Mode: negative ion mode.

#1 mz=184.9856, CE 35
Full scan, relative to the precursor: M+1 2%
78.9587 -> I=1.00 <O3P- (loss of C3H6O4)>
96.9693 -> I=0.63 <H2O4P- (loss of C3H4O3)>
99.9255 -> I=0.14
105.1164 -> I=0.04
116.9282 -> I=0.67
138.9872 -> I=0.05
141.0917 -> I=0.05
184.9854 -> I=0.04 <C3H6O7P- precursor>
Annotation: C3H6O7P-; most likely C3H7O7P as [M-H]-. No structure assigned. Estimated probability 0.99. RT = 3.6 min.
Structure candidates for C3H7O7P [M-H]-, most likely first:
2-phosphoglyceric acid, O=C(O)C(CO)OP(=O)(O)O 0.34
3-phosphoglyceric acid, O=C(O)C(O)COP(=O)(O)O 0.30
phosphono 2,3-dihydroxypropanoate, O=C(OP(=O)(O)O)C(O)CO 0.04
not listed 0.32

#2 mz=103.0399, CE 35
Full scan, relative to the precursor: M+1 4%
57.0343 -> I=0.32 <C3H5O- (loss of CH2O2)>
59.0136 -> I=1.00 <C2H3O2- (loss of C2H4O)>
100.1396 -> I=0.12
103.0397 -> I=0.30 <C4H7O3- precursor>
Annotation: Composition C4H7O3-; not identified further. Estimated probability 0.98. RT = 3.5 min

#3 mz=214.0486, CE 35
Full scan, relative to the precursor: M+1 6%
50.9105 -> I=0.04
61.9881 -> I=0.06
78.9587 -> I=1.00 <O3P- (loss of C5H13NO3)>
115.9219 -> I=0.04
140.0115 -> I=0.23 <C2H7NO4P- (loss of C3H6O2)>
150.9877 -> I=0.04
151.8870 -> I=0.05
152.9958 -> I=0.09 <C3H6O5P- (loss of C2H7NO)>
176.2248 -> I=0.04
214.0484 -> I=0.10 <C5H13NO6P- precursor>
Annotation: Composition C5H13NO6P-; not identified further. Likely class: Glycerophospholipids. Estimated probability 1.00. RT = 3.6 min

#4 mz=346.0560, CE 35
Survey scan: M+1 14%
73.0968 -> I=0.05
78.9588 -> I=1.00 <O3P->
96.9693 -> I=0.15 <H2O4P->
119.9308 -> I=0.05
134.0467 -> I=0.27 <C5H4N5->
193.8667 -> I=0.05
211.0009 -> I=0.51 <C5H8O7P- (loss of C5H5N5)>
346.0547 -> I=0.10 <C10H13N5O7P- precursor>
Annotation: Composition C10H13N5O7P-; not identified further. Likely class: Purine nucleotides. Estimated probability 1.00. RT = 3.6 min

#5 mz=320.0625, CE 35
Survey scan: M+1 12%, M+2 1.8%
86.0244 -> I=0.07 <C3H4NO2->
110.0244 -> I=1.00 <C5H4NO2->
111.0084 -> I=0.10 <C5H3O3->
128.0349 -> I=0.23 <C5H6NO3- (loss of C6H8O7)>
172.0611 -> I=0.02
196.0613 -> I=0.02
240.0510 -> I=0.19 <C10H10NO6- (loss of CH4O4)>
Annotation: C11H14NO10-; most likely C11H15NO10 as [M-H]-. No structure assigned. Likely class: Carboxylic acids and derivatives. Estimated probability 1.00. RT = 3.6 min.
Structure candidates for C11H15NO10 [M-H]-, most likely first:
O=C(O)CCC(NC(=O)CC(O)(CC(=O)O)C(=O)O)C(=O)O 0.47
O=C(O)CCC(NC(=O)C(O)(CC(=O)O)CC(=O)O)C(=O)O 0.30
not listed 0.23

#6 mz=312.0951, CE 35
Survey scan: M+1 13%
96.9597 -> I=0.02
107.9143 -> I=0.02
134.0469 -> I=1.00 <C5H4N5- (loss of C6H10O6)>
135.0310 -> I=0.03
182.9804 -> I=0.03
Annotation: C11H14N5O6-; most likely C10H13N5O4 as [M+HCOO]-. No structure assigned. Estimated probability 0.74. RT = 3.6 min.
Structure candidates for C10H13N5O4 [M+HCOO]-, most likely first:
Adenosine, Nc1ncnc2c1ncn2C1OC(CO)C(O)C1O 0.16
not listed 0.84

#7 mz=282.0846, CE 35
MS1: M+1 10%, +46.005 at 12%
62.9519 -> I=0.02
78.9588 -> I=0.04
107.0361 -> I=0.04 <C4H3N4- (loss of C6H9NO5)>
108.0201 -> I=0.07 <C4H2N3O- (loss of C6H10N2O4)>
126.0304 -> I=0.03 <C4H4N3O2- (loss of C6H8N2O3)>
133.0153 -> I=0.32
150.0418 -> I=1.00 <C5H4N5O- (piece *n1cnc2c(O)nc(=N)[nH]c21)>
282.0844 -> I=0.12 <C10H12N5O5- precursor>
Annotation: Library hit: Guanosine; C10H13N5O5; [M-H]-; N=c1nc(O)c2ncn(C3OC(CO)C(O)C3O)c2[nH]1. Belongs to Purine nucleosides. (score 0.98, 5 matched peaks). RT = 3.8 min

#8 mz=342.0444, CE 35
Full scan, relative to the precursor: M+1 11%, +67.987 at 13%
75.0084 -> I=0.11 <C2H3O3->
86.9129 -> I=0.11
95.8932 -> I=0.13
166.0482 -> I=1.00 <C6H9NNaO3- (loss of C5H4O7)>
167.8313 -> I=0.12
168.0277 -> I=0.24 <C5H7NNaO4- (loss of C6H6O6)>
194.0430 -> I=0.71 <C7H9NNaO4- (loss of C4H4O6)>
197.8200 -> I=0.13
238.0334 -> I=0.54 <C8H9NNaO6- (loss of C3H4O4)>
342.0439 -> I=0.16 <C11H13NNaO10- precursor>
Annotation: C11H13NNaO10-; most likely C11H15NO10 as [M+Na-2H]-. No structure assigned. Likely class: Carboxylic acids and derivatives. Another ion of the same compound would help confirm this. Estimated probability 0.93. RT = 3.6 min

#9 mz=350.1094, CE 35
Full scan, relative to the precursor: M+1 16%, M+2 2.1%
87.0084 -> I=1.00 <C3H3O3->
98.0608 -> I=0.15 <C5H8NO->
100.0401 -> I=0.02
133.0153 -> I=0.04
150.0417 -> I=0.20
170.0457 -> I=0.09 <C7H8NO4- (loss of C6H12O6)>
282.0841 -> I=0.09
Annotation: C13H20NO10-; most likely C13H21NO10 as [M-H]-. No structure assigned. Estimated probability 0.97. RT = 3.9 min.
Structure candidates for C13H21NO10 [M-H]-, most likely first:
N-Acetyl-9-O-acetylneuraminic acid, CC(=O)NC1C(O)CC(O)(C(=O)O)OC1C(O)C(O)COC(C)=O 0.47
7-O-Acetyl-N-acetylneuraminic acid, CC(=O)NC1C(O)CC(O)(C(=O)O)OC1C(OC(C)=O)C(O)CO 0.10
CC(=O)NC(C(O)CC(=O)C(=O)O)C(O)C(O)C(O)COC(C)=O 0.05
CC(=O)NC1C(O)CC(O)(C(=O)O)OC1C(O)C(CO)OC(C)=O 0.04
CC(=O)NC1C(OC(C)=O)CC(O)(C(=O)O)OC1C(O)C(O)CO 0.03
not listed 0.31

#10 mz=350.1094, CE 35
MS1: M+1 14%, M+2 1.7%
87.0084 -> I=1.00 <C3H3O3->
98.0608 -> I=0.14 <C5H8NO->
100.0401 -> I=0.03
150.0418 -> I=0.03
170.0456 -> I=0.09 <C7H8NO4- (loss of C6H12O6)>
Annotation: C13H20NO10-; most likely C13H21NO10 as [M-H]-. No structure assigned. Likely class: Organooxygen compounds. Estimated probability 0.97. RT = 3.7 min.
Structure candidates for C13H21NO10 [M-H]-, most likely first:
N-Acetyl-9-O-acetylneuraminic acid, CC(=O)NC1C(O)CC(O)(C(=O)O)OC1C(O)C(O)COC(C)=O 0.47
7-O-Acetyl-N-acetylneuraminic acid, CC(=O)NC1C(O)CC(O)(C(=O)O)OC1C(OC(C)=O)C(O)CO 0.10
CC(=O)NC(C(O)CC(=O)C(=O)O)C(O)C(O)C(O)COC(C)=O 0.05
CC(=O)NC1C(O)CC(O)(C(=O)O)OC1C(O)C(CO)OC(C)=O 0.04
CC(=O)NC1C(OC(C)=O)CC(O)(C(=O)O)OC1C(O)C(O)CO 0.03
not listed 0.31

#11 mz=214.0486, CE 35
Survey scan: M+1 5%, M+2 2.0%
50.0549 -> I=0.04
61.9881 -> I=0.10
78.9587 -> I=1.00 <O3P- (loss of C5H13NO3)>
123.1270 -> I=0.05
125.9669 -> I=0.04
140.0114 -> I=0.26 <C2H7NO4P- (loss of C3H6O2)>
151.8872 -> I=0.06
152.9955 -> I=0.08 <C3H6O5P- (loss of C2H7NO)>
214.0484 -> I=0.14 <C5H13NO6P- precursor>
Annotation: Composition C5H13NO6P-; not identified further. Likely class: Glycerophospholipids. Estimated probability 1.00. RT = 3.6 min

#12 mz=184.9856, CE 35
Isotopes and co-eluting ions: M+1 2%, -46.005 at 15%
59.9538 -> I=0.04
61.9425 -> I=0.04
78.9587 -> I=1.00 <O3P- (loss of C3H6O4)>
89.0243 -> I=0.09 <C3H5O3- (loss of HO4P)>
96.9693 -> I=0.59 <H2O4P- (loss of C3H4O3)>
99.9255 -> I=0.14
116.9282 -> I=0.67
130.0808 -> I=0.04
148.8459 -> I=0.04
167.9924 -> I=0.04
Annotation: Composition C3H6O7P-; not identified further. Estimated probability 1.00. RT = 3.7 min

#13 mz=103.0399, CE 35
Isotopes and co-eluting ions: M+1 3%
57.0343 -> I=0.47 <C3H5O- (loss of CH2O2)>
59.0135 -> I=1.00 <C2H3O2- (loss of C2H4O)>
67.9013 -> I=0.18
103.0398 -> I=0.22 <C4H7O3- precursor>
Annotation: Composition C4H7O3-; not identified further. Estimated probability 0.92. RT = 3.9 min

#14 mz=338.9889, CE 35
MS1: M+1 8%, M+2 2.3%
78.9587 -> I=0.46 <O3P->
96.9693 -> I=1.00 <H2O4P->
138.9798 -> I=0.02
158.9252 -> I=0.04
176.9355 -> I=0.04
241.0117 -> I=0.07 <C6H10O8P- (loss of H3PO4)>
338.9880 -> I=0.06 <C6H13O12P2- precursor>
Annotation: C6H13O12P2-; most likely C6H14O12P2 as [M-H]-. No structure assigned. Likely class: Organooxygen compounds. Estimated probability 0.99. RT = 3.7 min.
Structure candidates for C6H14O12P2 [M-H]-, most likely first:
Fosfructose, O=P(O)(O)OCC1OC(O)(COP(=O)(O)O)C(O)C1O 0.30
1,6-di-O-phosphono-fructose, O=C(COP(=O)(O)O)C(O)C(O)C(O)COP(=O)(O)O 0.14
Fructose 2,6-bisphosphate, O=P(O)(O)OCC1OC(CO)(OP(=O)(O)O)C(O)C1O 0.13
not listed 0.43

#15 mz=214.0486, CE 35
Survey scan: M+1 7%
55.0131 -> I=0.04
61.9880 -> I=0.22
78.9587 -> I=1.00 <O3P- (loss of C5H13NO3)>
114.0071 -> I=0.04
140.0114 -> I=0.29 <C2H7NO4P- (loss of C3H6O2)>
151.0868 -> I=0.05
152.9956 -> I=0.06 <C3H6O5P- (loss of C2H7NO)>
155.0490 -> I=0.05
214.0484 -> I=0.15 <C5H13NO6P- precursor>
Annotation: Composition C5H13NO6P-; not identified further. Likely class: Glycerophospholipids. Estimated probability 1.00. RT = 3.7 min

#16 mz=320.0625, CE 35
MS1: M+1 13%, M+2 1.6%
86.0244 -> I=0.06 <C3H4NO2->
110.0244 -> I=1.00 <C5H4NO2->
111.0085 -> I=0.10 <C5H3O3->
128.0350 -> I=0.21 <C5H6NO3- (loss of C6H8O7)>
172.0612 -> I=0.02
196.0611 -> I=0.03
240.0510 -> I=0.19 <C10H10NO6- (loss of CH4O4)>
Annotation: C11H14NO10-; most likely C11H15NO10 as [M-H]-. No structure assigned. Likely class: Carboxylic acids and derivatives. Estimated probability 1.00. RT = 3.8 min.
Structure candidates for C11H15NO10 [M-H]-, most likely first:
O=C(O)CCC(NC(=O)CC(O)(CC(=O)O)C(=O)O)C(=O)O 0.47
O=C(O)CCC(NC(=O)C(O)(CC(=O)O)CC(=O)O)C(=O)O 0.30
not listed 0.23

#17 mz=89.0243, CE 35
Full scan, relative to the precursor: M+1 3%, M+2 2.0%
51.0371 -> I=0.01
71.0135 -> I=0.04 <C3H3O2- (loss of H2O)>
87.0085 -> I=0.02
89.0241 -> I=1.00 <C3H5O3- precursor>
Annotation: Composition C3H5O3-; not identified further. Estimated probability 0.92. RT = 3.7 min.
Structure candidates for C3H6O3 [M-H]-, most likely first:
Dihydroxyacetone, O=C(CO)CO 0.36
Lactic acid, CC(O)C(=O)O 0.05
1,1-dihydroxypropan-2-one, CC(=O)C(O)O 0.05
not listed 0.54

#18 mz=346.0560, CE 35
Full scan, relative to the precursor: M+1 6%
61.9880 -> I=0.04
66.9507 -> I=0.03
70.9400 -> I=0.03
78.9587 -> I=1.00 <O3P->
96.9692 -> I=0.23 <H2O4P->
130.8911 -> I=0.03
134.0468 -> I=0.43 <C5H4N5->
211.0009 -> I=0.97 <C5H8O7P- (loss of C5H5N5)>
228.1572 -> I=0.03
346.0567 -> I=0.07 <C10H13N5O7P- precursor>
Annotation: Composition C10H13N5O7P-; not identified further. Estimated probability 1.00. RT = 3.9 min

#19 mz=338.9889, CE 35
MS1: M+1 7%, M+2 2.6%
78.9587 -> I=0.47 <O3P->
96.9693 -> I=1.00 <H2O4P->
138.9798 -> I=0.02
158.9249 -> I=0.04
176.9357 -> I=0.04
241.0116 -> I=0.07 <C6H10O8P- (loss of H3PO4)>
338.9883 -> I=0.06 <C6H13O12P2- precursor>
Annotation: C6H13O12P2-; most likely C6H14O12P2 as [M-H]-. No structure assigned. Likely class: Organooxygen compounds. Estimated probability 0.99. RT = 3.5 min.
Structure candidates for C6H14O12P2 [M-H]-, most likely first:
Fosfructose, O=P(O)(O)OCC1OC(O)(COP(=O)(O)O)C(O)C1O 0.30
1,6-di-O-phosphono-fructose, O=C(COP(=O)(O)O)C(O)C(O)C(O)COP(=O)(O)O 0.14
Fructose 2,6-bisphosphate, O=P(O)(O)OCC1OC(CO)(OP(=O)(O)O)C(O)C1O 0.13
not listed 0.43

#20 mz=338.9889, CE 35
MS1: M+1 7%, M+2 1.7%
78.9587 -> I=0.51 <O3P->
96.9693 -> I=1.00 <H2O4P->
138.9799 -> I=0.03
158.9251 -> I=0.05
176.9358 -> I=0.03
241.0116 -> I=0.07 <C6H10O8P- (loss of H3PO4)>
338.9887 -> I=0.07 <C6H13O12P2- precursor>
Annotation: C6H13O12P2-; most likely C6H14O12P2 as [M-H]-. No structure assigned. Likely class: Organooxygen compounds. Estimated probability 0.99. RT = 3.8 min.
Structure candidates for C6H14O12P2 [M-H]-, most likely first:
Fosfructose, O=P(O)(O)OCC1OC(O)(COP(=O)(O)O)C(O)C1O 0.30
1,6-di-O-phosphono-fructose, O=C(COP(=O)(O)O)C(O)C(O)C(O)COP(=O)(O)O 0.14
Fructose 2,6-bisphosphate, O=P(O)(O)OCC1OC(CO)(OP(=O)(O)O)C(O)C1O 0.13
not listed 0.43

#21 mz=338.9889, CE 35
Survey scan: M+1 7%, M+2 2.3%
78.9587 -> I=0.45 <O3P->
96.9693 -> I=1.00 <H2O4P->
138.9799 -> I=0.02
158.9251 -> I=0.04
176.9356 -> I=0.04
241.0119 -> I=0.06 <C6H10O8P- (loss of H3PO4)>
338.9886 -> I=0.06 <C6H13O12P2- precursor>
Annotation: C6H13O12P2-; most likely C6H14O12P2 as [M-H]-. No structure assigned. Likely class: Organooxygen compounds. Estimated probability 0.99. RT = 3.6 min.
Structure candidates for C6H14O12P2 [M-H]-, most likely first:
Fosfructose, O=P(O)(O)OCC1OC(O)(COP(=O)(O)O)C(O)C1O 0.30
1,6-di-O-phosphono-fructose, O=C(COP(=O)(O)O)C(O)C(O)C(O)COP(=O)(O)O 0.14
Fructose 2,6-bisphosphate, O=P(O)(O)OCC1OC(CO)(OP(=O)(O)O)C(O)C1O 0.13
not listed 0.43

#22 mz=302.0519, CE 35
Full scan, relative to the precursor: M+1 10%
55.0074 -> I=0.10
110.0245 -> I=1.00 <C5H4NO2- (loss of C6H8O7)>
125.8457 -> I=0.09
128.0350 -> I=0.23 <C5H6NO3- (loss of C6H6O6)>
149.0836 -> I=0.10
240.0518 -> I=0.11
Annotation: C11H12NO9-; most likely C11H13NO9 as [M-H]-. No structure assigned. Likely class: Carboxylic acids and derivatives. Estimated probability 0.96. RT = 3.5 min.
Structure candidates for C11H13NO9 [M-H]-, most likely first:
O=C(O)CCC(C(=O)O)N1C(=O)CC(O)(CC(=O)O)C1=O 0.12
O=C(O)C=C(CC(=O)NC(CCC(=O)O)C(=O)O)C(=O)O (in silico) 0.11
not listed 0.77

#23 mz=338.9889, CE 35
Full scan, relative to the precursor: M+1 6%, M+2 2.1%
78.9587 -> I=0.47 <O3P->
96.9693 -> I=1.00 <H2O4P->
138.9799 -> I=0.03
158.9252 -> I=0.05
176.9356 -> I=0.03
241.0117 -> I=0.07 <C6H10O8P- (loss of H3PO4)>
338.9888 -> I=0.06 <C6H13O12P2- precursor>
Annotation: C6H13O12P2-; most likely C6H14O12P2 as [M-H]-. No structure assigned. Likely class: Organooxygen compounds. Estimated probability 0.99. RT = 3.8 min.
Structure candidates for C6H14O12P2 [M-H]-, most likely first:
Fosfructose, O=P(O)(O)OCC1OC(O)(COP(=O)(O)O)C(O)C1O 0.30
1,6-di-O-phosphono-fructose, O=C(COP(=O)(O)O)C(O)C(O)C(O)COP(=O)(O)O 0.14
Fructose 2,6-bisphosphate, O=P(O)(O)OCC1OC(CO)(OP(=O)(O)O)C(O)C1O 0.13
not listed 0.43

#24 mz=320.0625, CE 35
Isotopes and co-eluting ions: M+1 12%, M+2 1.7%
86.0244 -> I=0.07 <C3H4NO2->
110.0244 -> I=1.00 <C5H4NO2->
111.0084 -> I=0.10 <C5H3O3->
128.0350 -> I=0.26 <C5H6NO3- (loss of C6H8O7)>
172.0615 -> I=0.03
196.0611 -> I=0.02
240.0511 -> I=0.20 <C10H10NO6- (loss of CH4O4)>
Annotation: C11H14NO10-; most likely C11H15NO10 as [M-H]-. No structure assigned. Likely class: Carboxylic acids and derivatives. Estimated probability 1.00. RT = 3.5 min.
Structure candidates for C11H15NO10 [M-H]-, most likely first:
O=C(O)CCC(NC(=O)CC(O)(CC(=O)O)C(=O)O)C(=O)O 0.47
O=C(O)CCC(NC(=O)C(O)(CC(=O)O)CC(=O)O)C(=O)O 0.30
not listed 0.23

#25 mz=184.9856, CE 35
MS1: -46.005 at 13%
67.0700 -> I=0.04
74.0428 -> I=0.04
78.9588 -> I=1.00 <O3P- (loss of C3H6O4)>
96.9693 -> I=0.72 <H2O4P- (loss of C3H4O3)>
99.9255 -> I=0.12
116.9282 -> I=0.73
127.8984 -> I=0.04
132.8350 -> I=0.05
Annotation: Composition C3H6O7P-; not identified further. Estimated probability 1.00. RT = 3.8 min

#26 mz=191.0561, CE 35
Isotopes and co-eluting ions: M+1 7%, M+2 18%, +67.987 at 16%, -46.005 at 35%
55.0186 -> I=0.10 <C3H3O- (loss of C4H8O5)>
56.9430 -> I=0.05
58.9587 -> I=0.21
59.0135 -> I=0.07 <C2H3O2- (loss of C5H8O4)>
67.0260 -> I=0.05
73.0293 -> I=0.06 <C3H5O2- (loss of C4H6O4)>
85.0293 -> I=0.06 <C4H5O2- (loss of C3H6O4)>
99.0084 -> I=1.00 <C4H3O3- (loss of C3H8O3)>
102.9484 -> I=0.44
111.0087 -> I=0.08 <C5H3O3- (loss of C2H8O3)>
Annotation: Composition C7H11O6-; not identified further. Estimated probability 1.00. RT = 3.8 min

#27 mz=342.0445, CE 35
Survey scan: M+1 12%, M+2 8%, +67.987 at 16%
75.0084 -> I=0.83 <C2H3O3->
85.9627 -> I=0.19
106.0917 -> I=0.20
111.0085 -> I=0.18 <C5H3O3->
166.0484 -> I=1.00 <C6H9NNaO3- (loss of C5H4O7)>
168.0273 -> I=0.37 <C5H7NNaO4- (loss of C6H6O6)>
183.0178 -> I=0.20 <C7H5NO5-•>
194.0433 -> I=0.80 <C7H9NNaO4- (loss of C4H4O6)>
238.0333 -> I=0.67 <C8H9NNaO6- (loss of C3H4O4)>
342.0437 -> I=0.25 <C11H13NNaO10- precursor>
Annotation: C11H13NNaO10-; most likely C11H15NO10 as [M+Na-2H]-. No structure assigned. Likely class: Carboxylic acids and derivatives. Another ion of the same compound would help confirm this. Estimated probability 0.93. RT = 3.8 min

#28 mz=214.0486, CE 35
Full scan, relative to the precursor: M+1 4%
78.9587 -> I=1.00 <O3P- (loss of C5H13NO3)>
132.9724 -> I=0.04
138.0547 -> I=0.04
140.0114 -> I=0.30 <C2H7NO4P- (loss of C3H6O2)>
151.8870 -> I=0.12
152.9952 -> I=0.05 <C3H6O5P- (loss of C2H7NO)>
177.2181 -> I=0.05
177.9031 -> I=0.05
183.7979 -> I=0.04
214.0485 -> I=0.12 <C5H13NO6P- precursor>
Annotation: Composition C5H13NO6P-; not identified further. Likely class: Glycerophospholipids. Estimated probability 1.00. RT = 3.5 min

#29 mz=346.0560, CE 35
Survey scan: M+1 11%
57.9709 -> I=0.04
78.9587 -> I=1.00 <O3P->
85.0845 -> I=0.04
96.9694 -> I=0.21 <H2O4P->
103.0605 -> I=0.04
107.8655 -> I=0.04
133.0678 -> I=0.04
134.0470 -> I=0.32 <C5H4N5->
211.0012 -> I=0.46
346.0575 -> I=0.07 <C10H13N5O7P- precursor>
Annotation: Composition C10H13N5O7P-; not identified further. Estimated probability 1.00. RT = 3.6 min

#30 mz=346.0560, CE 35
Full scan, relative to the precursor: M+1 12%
78.9587 -> I=1.00 <O3P->
96.9694 -> I=0.18 <H2O4P->
108.9259 -> I=0.04
134.0470 -> I=0.27 <C5H4N5->
142.9032 -> I=0.04
211.0010 -> I=0.53 <C5H8O7P- (loss of C5H5N5)>
221.9606 -> I=0.04
232.9935 -> I=0.04
286.9106 -> I=0.04
346.0562 -> I=0.10 <C10H13N5O7P- precursor>
Annotation: Composition C10H13N5O7P-; not identified further. Estimated probability 1.00. RT = 3.5 min

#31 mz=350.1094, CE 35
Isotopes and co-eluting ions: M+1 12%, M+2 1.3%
87.0084 -> I=1.00 <C3H3O3->
98.0608 -> I=0.15 <C5H8NO->
150.0415 -> I=0.06
170.0453 -> I=0.07 <C7H8NO4- (loss of C6H12O6)>
282.0840 -> I=0.03
Annotation: C13H20NO10-; most likely C13H21NO10 as [M-H]-. No structure assigned. Likely class: Organooxygen compounds. Estimated probability 0.97. RT = 3.8 min.
Structure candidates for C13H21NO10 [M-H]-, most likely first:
N-Acetyl-9-O-acetylneuraminic acid, CC(=O)NC1C(O)CC(O)(C(=O)O)OC1C(O)C(O)COC(C)=O 0.47
7-O-Acetyl-N-acetylneuraminic acid, CC(=O)NC1C(O)CC(O)(C(=O)O)OC1C(OC(C)=O)C(O)CO 0.10
CC(=O)NC(C(O)CC(=O)C(=O)O)C(O)C(O)C(O)COC(C)=O 0.05
CC(=O)NC1C(O)CC(O)(C(=O)O)OC1C(O)C(CO)OC(C)=O 0.04
CC(=O)NC1C(OC(C)=O)CC(O)(C(=O)O)OC1C(O)C(O)CO 0.03
not listed 0.31

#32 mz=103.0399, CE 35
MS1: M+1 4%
57.0344 -> I=0.30 <C3H5O- (loss of CH2O2)>
59.0136 -> I=1.00 <C2H3O2- (loss of C2H4O)>
75.0086 -> I=0.15 <C2H3O3- (loss of C2H4)>
83.9618 -> I=0.12
89.0412 -> I=0.12
91.0008 -> I=0.12
96.0406 -> I=0.15
103.0397 -> I=0.33 <C4H7O3- precursor>
Annotation: Composition C4H7O3-; not identified further. Estimated probability 0.99. RT = 3.7 min

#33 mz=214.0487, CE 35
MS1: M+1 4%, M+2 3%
56.9956 -> I=0.03
61.9881 -> I=0.17
74.9054 -> I=0.04
78.9588 -> I=1.00 <O3P- (loss of C5H13NO3)>
140.0115 -> I=0.31 <C2H7NO4P- (loss of C3H6O2)>
151.8870 -> I=0.04
152.9955 -> I=0.07 <C3H6O5P- (loss of C2H7NO)>
153.0265 -> I=0.04
214.0484 -> I=0.22 <C5H13NO6P- precursor>
Annotation: Composition C5H13NO6P-; not identified further. Likely class: Glycerophospholipids. Estimated probability 1.00. RT = 3.8 min

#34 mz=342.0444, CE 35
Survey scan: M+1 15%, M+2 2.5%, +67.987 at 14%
56.0102 -> I=0.11
75.0085 -> I=0.29 <C2H3O3->
89.9632 -> I=0.12
148.0374 -> I=0.12 <C6H7NNaO2- (loss of C5H6O8)>
166.0482 -> I=1.00 <C6H9NNaO3- (loss of C5H4O7)>
168.0276 -> I=0.30 <C5H7NNaO4- (loss of C6H6O6)>
194.0432 -> I=0.86 <C7H9NNaO4- (loss of C4H4O6)>
238.0329 -> I=0.86 <C8H9NNaO6- (loss of C3H4O4)>
342.0443 -> I=0.26 <C11H13NNaO10- precursor>
Annotation: C11H13NNaO10-; most likely C11H15NO10 as [M+Na-2H]-. No structure assigned. Likely class: Carboxylic acids and derivatives. Another ion of the same compound would help confirm this. Estimated probability 0.93. RT = 3.6 min

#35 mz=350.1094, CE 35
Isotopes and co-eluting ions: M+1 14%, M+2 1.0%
87.0084 -> I=1.00 <C3H3O3->
98.0608 -> I=0.16 <C5H8NO->
100.0401 -> I=0.02
150.0416 -> I=0.02
170.0456 -> I=0.08 <C7H8NO4- (loss of C6H12O6)>
Annotation: C13H20NO10-; most likely C13H21NO10 as [M-H]-. No structure assigned. Likely class: Organooxygen compounds. Estimated probability 0.97. RT = 3.5 min.
Structure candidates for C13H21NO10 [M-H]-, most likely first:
N-Acetyl-9-O-acetylneuraminic acid, CC(=O)NC1C(O)CC(O)(C(=O)O)OC1C(O)C(O)COC(C)=O 0.47
7-O-Acetyl-N-acetylneuraminic acid, CC(=O)NC1C(O)CC(O)(C(=O)O)OC1C(OC(C)=O)C(O)CO 0.10
CC(=O)NC(C(O)CC(=O)C(=O)O)C(O)C(O)C(O)COC(C)=O 0.05
CC(=O)NC1C(O)CC(O)(C(=O)O)OC1C(O)C(CO)OC(C)=O 0.04
CC(=O)NC1C(OC(C)=O)CC(O)(C(=O)O)OC1C(O)C(O)CO 0.03
not listed 0.31

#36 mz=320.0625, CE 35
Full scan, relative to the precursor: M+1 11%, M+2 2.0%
86.0244 -> I=0.07 <C3H4NO2->
110.0244 -> I=1.00 <C5H4NO2->
111.0084 -> I=0.12 <C5H3O3->
128.0350 -> I=0.21 <C5H6NO3- (loss of C6H8O7)>
172.0612 -> I=0.03
196.0614 -> I=0.02
216.0512 -> I=0.02
240.0511 -> I=0.21 <C10H10NO6- (loss of CH4O4)>
Annotation: C11H14NO10-; most likely C11H15NO10 as [M-H]-. No structure assigned. Likely class: Carboxylic acids and derivatives. Estimated probability 1.00. RT = 3.9 min.
Structure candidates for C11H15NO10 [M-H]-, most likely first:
O=C(O)CCC(NC(=O)CC(O)(CC(=O)O)C(=O)O)C(=O)O 0.47
O=C(O)CCC(NC(=O)C(O)(CC(=O)O)CC(=O)O)C(=O)O 0.30
not listed 0.23

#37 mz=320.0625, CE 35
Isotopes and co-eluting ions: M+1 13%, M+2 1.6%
86.0244 -> I=0.07 <C3H4NO2->
110.0244 -> I=1.00 <C5H4NO2->
111.0084 -> I=0.10 <C5H3O3->
128.0350 -> I=0.23 <C5H6NO3- (loss of C6H8O7)>
172.0613 -> I=0.03
240.0511 -> I=0.17 <C10H10NO6- (loss of CH4O4)>
284.0409 -> I=0.02
Annotation: C11H14NO10-; most likely C11H15NO10 as [M-H]-. No structure assigned. Likely class: Carboxylic acids and derivatives. Estimated probability 1.00. RT = 3.7 min.
Structure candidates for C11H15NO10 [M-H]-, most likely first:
O=C(O)CCC(NC(=O)CC(O)(CC(=O)O)C(=O)O)C(=O)O 0.47
O=C(O)CCC(NC(=O)C(O)(CC(=O)O)CC(=O)O)C(=O)O 0.30
not listed 0.23

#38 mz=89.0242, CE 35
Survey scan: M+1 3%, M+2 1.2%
71.0135 -> I=0.03 <C3H3O2- (loss of H2O)>
71.9968 -> I=0.01
87.0085 -> I=0.02
89.0241 -> I=1.00 <C3H5O3- precursor>
Annotation: Composition C3H5O3-; not identified further. Estimated probability 0.92. RT = 3.6 min.
Structure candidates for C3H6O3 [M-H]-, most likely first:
Lactic acid, CC(O)C(=O)O 0.30
Dihydroxyacetone, O=C(CO)CO 0.04
1,1-dihydroxypropan-2-one, CC(=O)C(O)O 0.04
not listed 0.62

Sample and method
Species: Homo sapiens
Acquired on: Thermo Fusion Tribrid Orbitrap
Study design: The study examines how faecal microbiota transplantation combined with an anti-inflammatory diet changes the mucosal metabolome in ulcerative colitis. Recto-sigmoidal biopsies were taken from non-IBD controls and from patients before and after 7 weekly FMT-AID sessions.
Sample: clinical group: non-IBD control; material: colon biopsy; treatment: none (non-IBD control); sample source: Biopsy; factor: Control
Dataset: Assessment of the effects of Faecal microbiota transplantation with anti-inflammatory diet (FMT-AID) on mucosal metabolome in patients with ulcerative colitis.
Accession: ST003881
